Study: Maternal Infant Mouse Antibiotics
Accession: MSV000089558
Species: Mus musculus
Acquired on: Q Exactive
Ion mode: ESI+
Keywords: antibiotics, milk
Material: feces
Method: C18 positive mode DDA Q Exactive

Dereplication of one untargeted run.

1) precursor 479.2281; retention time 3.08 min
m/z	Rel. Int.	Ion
85.029	10	C4H5O2+
97.065	49	C6H9O+
109.065	22	C7H9O+
113.023	7	C5H5O3+
141.018	19	C6H5O4+
159.029	3
267.175	4	C19H23O+
285.185	12	C19H25O2+
303.196	100	C19H27O3+
304.199	19
Identity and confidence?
Ion C25H35O9+, likely [M+H]+ of C25H34O9; structure open. Likely class: Steroids and steroid derivatives.
Chance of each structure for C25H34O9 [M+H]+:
0.07 4-Hadg, CC12CCC3C(CCC4=C(OC5OC(C(=O)O)C(O)C(O)C5O)C(=O)CCC43C)C1CCC2=O
0.03 CC12CCC(=O)C=C1CCC1C2CCC2(C)C(OC3OC(C(=O)O)C(O)C(O)C3O)C(=O)CC12 (in silico)
0.90 something else

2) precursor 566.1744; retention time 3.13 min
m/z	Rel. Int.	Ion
106.065	62	C7H8N+
116.071	6	C5H10NO2+
160.043	36	C6H10NO2S+
163.087	100	C9H11N2O+
164.090	9
189.069	9
191.082	19	C10H11N2O2+
200.038	36	C8H10NO3S+
217.064	11
350.117	7
Best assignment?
Ion C24H32N5O7S2+, likely [M+H]+ of C24H31N5O7S2; structure open.
Chance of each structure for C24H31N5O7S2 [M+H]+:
0.12 CC1(C)SC(C(NC(=O)C(N)c2ccccc2)C(=O)NC2C(=O)N3C2SC(C)(C)C3C(=O)O)NC1C(=O)O (in silico)
0.88 something else

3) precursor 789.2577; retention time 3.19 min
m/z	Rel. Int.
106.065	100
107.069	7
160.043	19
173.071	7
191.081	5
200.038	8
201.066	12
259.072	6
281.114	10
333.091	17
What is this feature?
Not annotated.

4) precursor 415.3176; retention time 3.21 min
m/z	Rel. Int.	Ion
70.065	29	C4H8N+
72.081	100	C4H10N+
81.070	25	C6H9+
95.086	20	C7H11+
239.176	20	C13H23N2O2+
240.160	22	C13H22NO3+
257.186	28	C13H25N2O3+
361.286	14	C22H37N2O2+
397.307	15	C22H41N2O4+
415.317	27	C22H43N2O5+ precursor
Best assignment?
Ion C22H43N2O5+, likely [M+H]+ of C22H42N2O5; structure open.

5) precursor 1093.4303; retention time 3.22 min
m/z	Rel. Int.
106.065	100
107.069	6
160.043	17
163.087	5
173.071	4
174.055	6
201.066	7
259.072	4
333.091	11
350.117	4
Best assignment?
Unknown.

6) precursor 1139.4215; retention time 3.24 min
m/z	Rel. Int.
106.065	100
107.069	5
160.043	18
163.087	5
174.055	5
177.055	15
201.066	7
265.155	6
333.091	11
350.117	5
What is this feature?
Unknown.

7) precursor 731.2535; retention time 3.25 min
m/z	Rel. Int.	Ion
106.065	100	C7H8N+
107.069	7
160.043	18	C6H10NO2S+
173.071	6	C10H9N2O+
178.086	8	C10H12NO2+
200.038	6	C8H10NO3S+
201.066	13
223.108	11	C11H15N2O3+
249.091	11
333.091	13
What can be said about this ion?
Composition C33H43N6O9S2+; not identified further. Likely class: Carboxylic acids and derivatives.

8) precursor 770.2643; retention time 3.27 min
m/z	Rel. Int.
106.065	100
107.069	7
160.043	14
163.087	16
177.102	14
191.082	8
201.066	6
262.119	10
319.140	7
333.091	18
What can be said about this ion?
Unknown.

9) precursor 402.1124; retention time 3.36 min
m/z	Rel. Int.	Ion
72.081	11	C4H10N+
81.070	10	C6H9+
86.097	11	C5H12N+
95.086	11	C7H11+
98.097	10	C6H12N+
109.101	8	C8H13+
130.050	15	C5H8NO3+
228.048	100	C13H10NOS+
229.052	11
274.054	24	C14H12NO3S+
Annotation?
Best formula C19H19N3O5S as [M+H]+; not identified further.

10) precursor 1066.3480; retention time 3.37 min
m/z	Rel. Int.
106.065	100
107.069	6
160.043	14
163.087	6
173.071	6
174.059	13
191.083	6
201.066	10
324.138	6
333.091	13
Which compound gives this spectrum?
Unassigned.

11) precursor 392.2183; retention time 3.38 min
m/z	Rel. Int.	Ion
81.070	39	C6H9+
84.081	39	C5H10N+
109.101	66	C8H13+
139.112	100	C9H15O+
149.024	52	C8H5O3+
155.107	80	C9H15O2+
173.117	79	C9H17O3+
211.133	39	C12H19O3+
277.217	39	C18H29O2+
293.211	39	C18H29O3+
Best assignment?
C20H30N3O5+ fits the precursor and fragments; [M+H]+ of C20H29N3O5. Structure not assigned.

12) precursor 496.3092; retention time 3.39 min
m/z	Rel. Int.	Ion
98.060	12	C5H8NO+
104.107	35	C5H14NO+
108.048	100	C3H10NOS+
126.022	12	C2H8NO3S+
130.065	12	C9H8N+
184.073	31	C9H12O4+•
335.237	16	C24H31O+
414.301	33	C26H40NO3+
432.311	12	C26H42NO4+
478.299	12	C27H44NO4S+
What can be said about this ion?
Precursor ion composition C27H46NO5S+; no structure assigned.

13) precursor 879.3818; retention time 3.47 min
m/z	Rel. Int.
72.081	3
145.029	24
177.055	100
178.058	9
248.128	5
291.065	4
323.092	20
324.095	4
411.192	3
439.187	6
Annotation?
Not annotated.

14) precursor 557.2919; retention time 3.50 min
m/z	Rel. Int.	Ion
85.029	83	C4H5O2+
86.097	32	C5H12N+
116.071	100	C5H10NO2+
120.081	92	C8H10N+
126.022	61
154.086	50	C8H12NO2+
190.159	36	C13H20N+
263.139	55	C14H19N2O3+
267.171	49	C14H23N2O3+
295.166	34	C15H23N2O4+
Which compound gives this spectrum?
Precursor ion composition C23H44F2N4O7P+; no structure assigned.

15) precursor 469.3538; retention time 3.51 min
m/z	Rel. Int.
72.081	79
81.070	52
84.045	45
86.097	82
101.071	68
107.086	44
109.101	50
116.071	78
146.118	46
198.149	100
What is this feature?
No annotation.

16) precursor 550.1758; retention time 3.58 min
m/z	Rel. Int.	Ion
106.065	54	C7H8N+
114.037	7	C5H8NS+
145.076	17
160.043	23	C6H10NO2S+
201.066	100
202.070	11
219.077	32	C11H11N2O3+
306.124	31
307.127	5
334.119	19
What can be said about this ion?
Level 3: related to the [M+H]+ ion of Apalcillin, CC1(C)SC2C(NC(=O)C(NC(=O)c3cnc4cccnc4c3O)c3ccccc3)C(=O)N2C1C(=O)O, with +C2H4 (+28.0313 Da). So [M+H]+ of C27H27N5O6S. The formula is firmer than the structure.

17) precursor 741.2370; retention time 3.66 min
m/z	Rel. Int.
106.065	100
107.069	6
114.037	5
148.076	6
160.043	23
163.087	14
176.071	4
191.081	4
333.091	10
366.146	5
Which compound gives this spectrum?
Not annotated.

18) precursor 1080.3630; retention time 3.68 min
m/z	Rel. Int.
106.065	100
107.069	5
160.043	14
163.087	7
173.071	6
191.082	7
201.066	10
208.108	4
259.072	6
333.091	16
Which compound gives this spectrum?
Unknown.

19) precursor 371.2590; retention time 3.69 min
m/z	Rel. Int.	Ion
81.070	19	C6H9+
95.086	19	C7H11+
107.086	18	C8H11+
121.101	16	C9H13+
133.101	14	C10H13+
145.101	16	C11H13+
159.117	22	C12H15+
353.248	100	C24H33O2+
354.251	23
371.258	97	C24H35O3+ precursor
What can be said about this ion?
Level 3: related to the [M+H-H2O]+ ion of Deoxycholic acid, CC(CCC(=O)O)C1CCC2C3CCC4CC(O)CCC4(C)C3CC(O)C12C, with -H4 (-4.0313 Da). That gives C24H35O3+. Treat the relationship as a lead only.

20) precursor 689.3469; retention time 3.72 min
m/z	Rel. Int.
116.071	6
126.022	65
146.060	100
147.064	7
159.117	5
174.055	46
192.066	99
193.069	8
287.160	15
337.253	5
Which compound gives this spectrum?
No confident match or formula.

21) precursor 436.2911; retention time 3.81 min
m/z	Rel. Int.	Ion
67.055	48	C5H7+
81.070	100	C6H9+
95.086	99	C7H11+
107.086	44	C8H11+
109.101	69	C8H13+
121.101	55	C9H13+
135.117	42	C10H15+
149.096	79	C10H13O+
190.123	42	C12H16NO+
383.243	54	C21H35O6+
Annotation?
Composition C21H42NO8+; not identified further.

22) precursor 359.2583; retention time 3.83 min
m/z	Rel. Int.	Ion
67.055	19	C5H7+
72.081	70
81.070	30	C6H9+
95.086	23	C7H11+
163.075	39	C10H11O2+
171.117	22	C13H15+
324.290	61
341.248	100	C23H33O2+
341.316	48
342.251	25
What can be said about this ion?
Composition C23H35O3+; not identified further.

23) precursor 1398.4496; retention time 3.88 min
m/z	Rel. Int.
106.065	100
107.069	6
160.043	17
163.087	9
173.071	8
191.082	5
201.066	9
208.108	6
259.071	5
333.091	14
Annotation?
Unknown.

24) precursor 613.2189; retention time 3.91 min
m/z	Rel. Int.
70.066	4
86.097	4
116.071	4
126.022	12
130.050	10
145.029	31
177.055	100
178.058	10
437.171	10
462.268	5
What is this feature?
No annotation.

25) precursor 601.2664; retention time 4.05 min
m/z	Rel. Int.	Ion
243.113	5	C14H15N2O2+
271.144	5	C16H19N2O2+
285.124	15	C16H17N2O3+
286.127	3
299.139	100	C17H19N2O3+
300.143	19
301.157	3
303.134	12	C16H19N2O4+
Best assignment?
Composition C33H37N4O7+; not identified further. Likely class: Tetrapyrroles and derivatives.

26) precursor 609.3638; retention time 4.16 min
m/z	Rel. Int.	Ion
81.070	46	C6H9+
97.065	10	C6H9O+
109.101	100	C8H13+
127.112	19	C8H15O+
145.122	10	C8H17O2+
253.195	10	C19H25+
269.190	20	C19H25O+
271.206	26	C19H27O+
415.321	15	C27H43O3+
433.332	24	C27H45O4+
Which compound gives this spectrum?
Composition C33H53O10+; not identified further. Likely class: Steroids and steroid derivatives.

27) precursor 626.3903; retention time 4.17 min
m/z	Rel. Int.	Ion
81.070	47	C6H9+
109.101	100	C8H13+
127.112	20	C8H15O+
269.190	25	C19H25O+
271.206	31	C19H27O+
299.237	12	C21H31O+
397.310	13	C27H41O2+
415.321	28	C27H43O3+
433.332	44	C27H45O4+
434.335	14
Best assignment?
Ion C33H56NO10+, likely [M+NH4]+ of C33H52O10; structure open. Likely class: Steroids and steroid derivatives.

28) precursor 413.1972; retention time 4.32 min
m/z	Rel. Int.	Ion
81.070	18	C6H9+
85.029	66	C4H5O2+
95.086	15	C7H11+
209.115	100	C10H18NaO3+
249.147	13	C13H22NaO3+
315.230	52	C19H32NaO2+
331.225	27	C19H32NaO3+
333.240	95	C19H34NaO3+
334.244	20
349.235	23	C19H34NaO4+
What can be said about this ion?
Ion C19H34NaO6S+, likely [M+Na]+ of C19H34O6S; structure open.

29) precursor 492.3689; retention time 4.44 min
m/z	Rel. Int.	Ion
81.070	51	C6H9+
95.086	46	C7H11+
100.076	36	C5H10NO+
109.101	56	C8H13+
118.086	43	C5H12NO2+
121.101	54	C9H13+
149.096	100	C10H13O+
165.091	46	C10H13O2+
184.074	36	C9H12O4+•
189.128	55	C13H17O+
What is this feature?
The ion is best explained as C29H50NO5+.

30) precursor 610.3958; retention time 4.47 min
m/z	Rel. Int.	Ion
81.070	29	C6H9+
86.097	35
97.065	37	C6H9O+
109.101	38	C8H13+
141.018	59	C6H5O4+
226.087	41	C14H12NO2+
381.316	34	C27H41O+
399.326	49	C27H43O2+
417.337	100	C27H45O3+
418.340	29
Which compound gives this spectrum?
Composition C33H56NO9+; not identified further. Likely class: Steroids and steroid derivatives.
